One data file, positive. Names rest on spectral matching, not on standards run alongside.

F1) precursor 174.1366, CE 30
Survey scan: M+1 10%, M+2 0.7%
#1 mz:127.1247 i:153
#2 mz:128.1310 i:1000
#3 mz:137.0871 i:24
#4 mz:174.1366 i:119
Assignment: No annotation. Eluted at 167 s.

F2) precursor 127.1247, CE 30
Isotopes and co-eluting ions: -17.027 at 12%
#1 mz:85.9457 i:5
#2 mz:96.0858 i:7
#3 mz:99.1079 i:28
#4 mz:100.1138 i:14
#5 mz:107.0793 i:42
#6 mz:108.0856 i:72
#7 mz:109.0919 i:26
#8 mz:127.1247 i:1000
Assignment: No annotation. Eluted at 168 s.

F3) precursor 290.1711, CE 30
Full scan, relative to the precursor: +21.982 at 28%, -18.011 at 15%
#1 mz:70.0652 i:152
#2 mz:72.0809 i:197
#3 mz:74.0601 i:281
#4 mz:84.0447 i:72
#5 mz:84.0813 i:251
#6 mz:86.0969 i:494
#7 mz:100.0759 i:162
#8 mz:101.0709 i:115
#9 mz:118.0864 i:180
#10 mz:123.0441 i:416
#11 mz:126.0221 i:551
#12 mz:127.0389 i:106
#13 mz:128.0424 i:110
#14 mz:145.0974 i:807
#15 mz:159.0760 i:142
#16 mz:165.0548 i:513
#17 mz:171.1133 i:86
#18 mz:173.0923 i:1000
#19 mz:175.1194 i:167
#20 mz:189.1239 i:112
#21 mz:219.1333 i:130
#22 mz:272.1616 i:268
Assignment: Likely formula C12H23N3O5 ([M+H]+, ion C12H24N3O5+). Eluted at 169 s.
Annotated peaks: 70.0652 C4H8N+; 72.0809 C4H10N+; 74.0601 C3H8NO+; 84.0447 C4H6NO+; 84.0813 C5H10N+; 86.0969 C5H12N+; 100.0759 C5H10NO+ (loss of C7H14N2O4); 101.0709 C4H9N2O+ (loss of C8H15NO4); 118.0864 C5H12NO2+ (loss of C7H12N2O3); 123.0441 C7H7O2+ (loss of C5H17N3O3); 127.0389 C6H7O3+ (loss of C6H17N3O2); 145.0974 C6H13N2O2+ (loss of C6H11NO3); 159.0760 C6H11N2O3+ (loss of C6H13NO2); 165.0548 C9H9O3+ (loss of C3H15N3O2); 171.1133 C8H15N2O2+ (loss of C4H9NO3); 173.0923 C7H13N2O3+ (loss of C5H11NO2); 189.1239 C8H17N2O3+ (loss of C4H7NO2); 219.1333 C9H19N2O4+ (loss of C3H5NO); 272.1616 C12H22N3O4+ (loss of H2O)

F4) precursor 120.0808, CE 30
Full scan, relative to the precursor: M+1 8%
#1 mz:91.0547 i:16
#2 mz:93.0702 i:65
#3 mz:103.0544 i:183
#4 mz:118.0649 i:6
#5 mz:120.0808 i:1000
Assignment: Composition C8H10N+; not identified further. Possibly formed in the source. Eluted at 169 s.
Annotated peaks: 91.0547 C7H7+ (loss of CH3N); 93.0702 C7H9+ (loss of HCN); 103.0544 C8H7+ (loss of NH3); 120.0808 C8H10N+ precursor

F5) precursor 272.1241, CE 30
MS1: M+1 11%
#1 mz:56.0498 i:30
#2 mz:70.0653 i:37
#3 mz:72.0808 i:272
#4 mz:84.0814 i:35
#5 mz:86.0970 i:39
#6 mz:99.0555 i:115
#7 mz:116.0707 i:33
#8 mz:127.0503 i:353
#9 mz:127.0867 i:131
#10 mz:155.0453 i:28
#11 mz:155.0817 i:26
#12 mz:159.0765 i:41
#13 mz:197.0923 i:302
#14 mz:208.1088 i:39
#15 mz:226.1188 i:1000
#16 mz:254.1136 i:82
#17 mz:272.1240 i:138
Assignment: Composition C11H18N3O5+; not identified further. Class: Carboxylic acids and derivatives. Eluted at 169 s.
Annotated peaks: 72.0808 C4H10N+; 99.0555 C4H7N2O+ (loss of C7H11NO4); 127.0503 C5H7N2O2+ (loss of C6H11NO3); 127.0867 C6H11N2O+ (loss of C5H7NO4); 159.0765 C6H11N2O3+ (loss of C5H7NO2); 197.0923 C9H13N2O3+ (loss of C2H5NO2); 226.1188 C10H16N3O3+ (loss of CH2O2); 254.1136 C11H16N3O4+ (loss of H2O); 272.1240 C11H18N3O5+ precursor

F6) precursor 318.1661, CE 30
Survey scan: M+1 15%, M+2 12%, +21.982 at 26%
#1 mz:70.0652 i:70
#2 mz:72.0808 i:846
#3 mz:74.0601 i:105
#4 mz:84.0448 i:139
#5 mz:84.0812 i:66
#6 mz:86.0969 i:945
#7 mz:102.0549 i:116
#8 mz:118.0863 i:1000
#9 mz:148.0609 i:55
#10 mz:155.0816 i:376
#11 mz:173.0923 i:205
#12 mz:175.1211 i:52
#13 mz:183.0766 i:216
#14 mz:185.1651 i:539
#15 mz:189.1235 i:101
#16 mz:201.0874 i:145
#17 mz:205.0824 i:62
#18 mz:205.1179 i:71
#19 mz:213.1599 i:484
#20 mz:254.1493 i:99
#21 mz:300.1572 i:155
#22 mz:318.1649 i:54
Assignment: Likely formula C13H23N3O6 ([M+H]+, ion C13H24N3O6+). Eluted at 169 s.
Possible structures for C13H23N3O6 [M+H]+ (probability): Glu-Ala-Val, CC(NC(=O)C(N)CCC(=O)O)C(=O)NC(C(=O)O)C(C)C 53%; other 47%
Annotated peaks: 70.0652 C4H8N+; 72.0808 C4H10N+; 74.0601 C3H8NO+; 84.0448 C4H6NO+; 84.0812 C5H10N+; 86.0969 C5H12N+; 102.0549 C4H8NO2+; 118.0863 C5H12NO2+; 148.0609 C5H10NO4+ (loss of C8H14N2O2); 155.0816 C7H11N2O2+ (loss of C6H13NO4); 173.0923 C7H13N2O3+ (loss of C6H11NO3); 183.0766 C8H11N2O3+ (loss of C5H13NO3); 185.1651 C10H21N2O+ (loss of C3H3NO5); 189.1235 C8H17N2O3+ (loss of C5H7NO3); 201.0874 C8H13N2O4+ (loss of C5H11NO2); 205.0824 C7H13N2O5+ (loss of C6H11NO); 205.1179 C8H17N2O4+ (loss of C5H7NO2); 213.1599 C11H21N2O2+ (loss of C2H3NO4); 254.1493 C12H20N3O3+ (loss of CH2O2 + H2O); 318.1649 C13H24N3O6+ precursor

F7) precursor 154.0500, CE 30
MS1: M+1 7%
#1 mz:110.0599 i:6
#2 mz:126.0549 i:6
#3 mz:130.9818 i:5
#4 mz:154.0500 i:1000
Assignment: Composition C7H8NO3+; not identified further. Eluted at 170 s.
Possible structures for C7H7NO3 [M+H]+ (probability): 3-amino-5-hydroxybenzoic acid, Nc1cc(O)cc(C(=O)O)c1 14%; 5-hydroxy-6-methylpyridine-3-carboxylic acid, Cc1ncc(C(=O)O)cc1O 5%; (5-hydroxy-3-methyl-2-pyridinyl) formate, Cc1cc(O)cnc1OC=O 4%; other 77%
Annotated peaks: 110.0599 C6H8NO+ (loss of CO2); 126.0549 C6H8NO2+ (loss of CO); 154.0500 C7H8NO3+ precursor

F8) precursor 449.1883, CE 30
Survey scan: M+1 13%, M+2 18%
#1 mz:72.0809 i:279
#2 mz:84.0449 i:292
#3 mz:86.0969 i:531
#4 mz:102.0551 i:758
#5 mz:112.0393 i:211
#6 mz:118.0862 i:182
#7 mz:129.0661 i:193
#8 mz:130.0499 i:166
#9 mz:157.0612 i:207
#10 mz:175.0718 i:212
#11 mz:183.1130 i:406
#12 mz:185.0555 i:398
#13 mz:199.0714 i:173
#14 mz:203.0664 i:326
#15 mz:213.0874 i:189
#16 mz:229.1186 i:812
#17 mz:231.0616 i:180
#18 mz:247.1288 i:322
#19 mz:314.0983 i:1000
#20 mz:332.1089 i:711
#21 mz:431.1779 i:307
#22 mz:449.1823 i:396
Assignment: Likely formula C17H28N4O10 ([M+H]+, ion C17H29N4O10+). Eluted at 171 s.
Annotated peaks: 72.0809 C4H10N+; 84.0449 C4H6NO+; 86.0969 C5H12N+; 102.0551 C4H8NO2+; 112.0393 C5H6NO2+; 118.0862 C5H12NO2+; 129.0661 C5H9N2O2+; 130.0499 C5H8NO3+; 157.0612 C6H9N2O3+; 175.0718 C6H11N2O4+; 183.1130 C9H15N2O2+; 185.0555 C7H9N2O4+; 199.0714 C8H11N2O4+; 203.0664 C7H11N2O5+; 213.0874 C9H13N2O4+; 229.1186 C10H17N2O4+; 231.0616 C8H11N2O6+; 247.1288 C10H19N2O5+; 314.0983 C12H16N3O7+ (loss of C5H13NO3); 332.1089 C12H18N3O8+ (loss of C5H11NO2); 431.1779 C17H27N4O9+ (loss of H2O)

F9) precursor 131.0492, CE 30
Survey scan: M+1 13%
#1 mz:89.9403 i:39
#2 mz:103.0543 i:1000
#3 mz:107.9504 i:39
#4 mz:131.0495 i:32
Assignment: Composition C9H7O+; not identified further. Eluted at 172 s.
Possible structures for C9H8O2 [M+H-H2O]+ (probability): Cinnamic acid, O=C(O)C=Cc1ccccc1 30%; other 70%
Annotated peaks: 103.0543 C8H7+ (loss of CO); 131.0495 C9H7O+ precursor

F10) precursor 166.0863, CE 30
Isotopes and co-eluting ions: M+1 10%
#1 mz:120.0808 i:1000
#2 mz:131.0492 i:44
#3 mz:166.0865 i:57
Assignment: Level 2: Phenylalanine | C9H11NO2 | [M+H]+ | NC(Cc1ccccc1)C(=O)O. Eluted at 173 s.
Annotated peaks: 120.0808 C8H10N+ (loss of CH2O2); 131.0492 C9H7O+ (loss of H2O + NH3); 166.0865 C9H12NO2+ precursor

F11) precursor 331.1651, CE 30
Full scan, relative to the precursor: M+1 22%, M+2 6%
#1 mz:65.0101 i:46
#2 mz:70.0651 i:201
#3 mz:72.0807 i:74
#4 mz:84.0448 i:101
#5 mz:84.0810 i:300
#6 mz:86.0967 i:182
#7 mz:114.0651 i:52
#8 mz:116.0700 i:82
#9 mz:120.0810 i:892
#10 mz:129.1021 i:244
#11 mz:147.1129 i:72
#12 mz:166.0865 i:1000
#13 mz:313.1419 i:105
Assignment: Composition C18H23N2O4+; not identified further. Eluted at 173 s.
Annotated peaks: 70.0651 C4H8N+; 72.0807 C4H10N+; 84.0448 C4H6NO+; 84.0810 C5H10N+; 86.0967 C5H12N+; 116.0700 C5H10NO2+; 120.0810 C8H10N+; 129.1021 C6H13N2O+; 147.1129 C6H15N2O2+ (loss of C12H8O2); 166.0865 C9H12NO2+ (loss of C9H11NO2)

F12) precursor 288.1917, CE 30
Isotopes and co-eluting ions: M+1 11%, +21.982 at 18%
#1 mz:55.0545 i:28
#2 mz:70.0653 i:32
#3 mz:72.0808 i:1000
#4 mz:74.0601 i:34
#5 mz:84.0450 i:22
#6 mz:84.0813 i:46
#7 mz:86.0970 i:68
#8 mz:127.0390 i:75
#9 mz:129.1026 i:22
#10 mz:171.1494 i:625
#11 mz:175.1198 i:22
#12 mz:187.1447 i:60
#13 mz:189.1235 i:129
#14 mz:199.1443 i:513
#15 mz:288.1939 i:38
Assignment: Likely formula C13H25N3O4 ([M+H]+, ion C13H26N3O4+). Eluted at 173 s.
Possible structures for C13H25N3O4 [M+H]+ (probability): Val-Val-Ala, CC(NC(=O)C(NC(=O)C(N)C(C)C)C(C)C)C(=O)O 27%; Val-Ala-Val, CC(NC(=O)C(N)C(C)C)C(=O)NC(C(=O)O)C(C)C 7%; other 66%
Annotated peaks: 72.0808 C4H10N+; 84.0813 C5H10N+; 86.0970 C5H12N+; 127.0390 C6H7O3+ (loss of C7H19N3O); 171.1494 C9H19N2O+ (loss of C4H7NO3); 187.1447 C9H19N2O2+ (loss of C4H7NO2); 189.1235 C8H17N2O3+ (loss of C5H9NO); 199.1443 C10H19N2O2+ (loss of C3H7NO2); 288.1939 C13H26N3O4+ precursor

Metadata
Instrument: Thermo Q Exactive Orbitrap
Run type: pooled QC
Run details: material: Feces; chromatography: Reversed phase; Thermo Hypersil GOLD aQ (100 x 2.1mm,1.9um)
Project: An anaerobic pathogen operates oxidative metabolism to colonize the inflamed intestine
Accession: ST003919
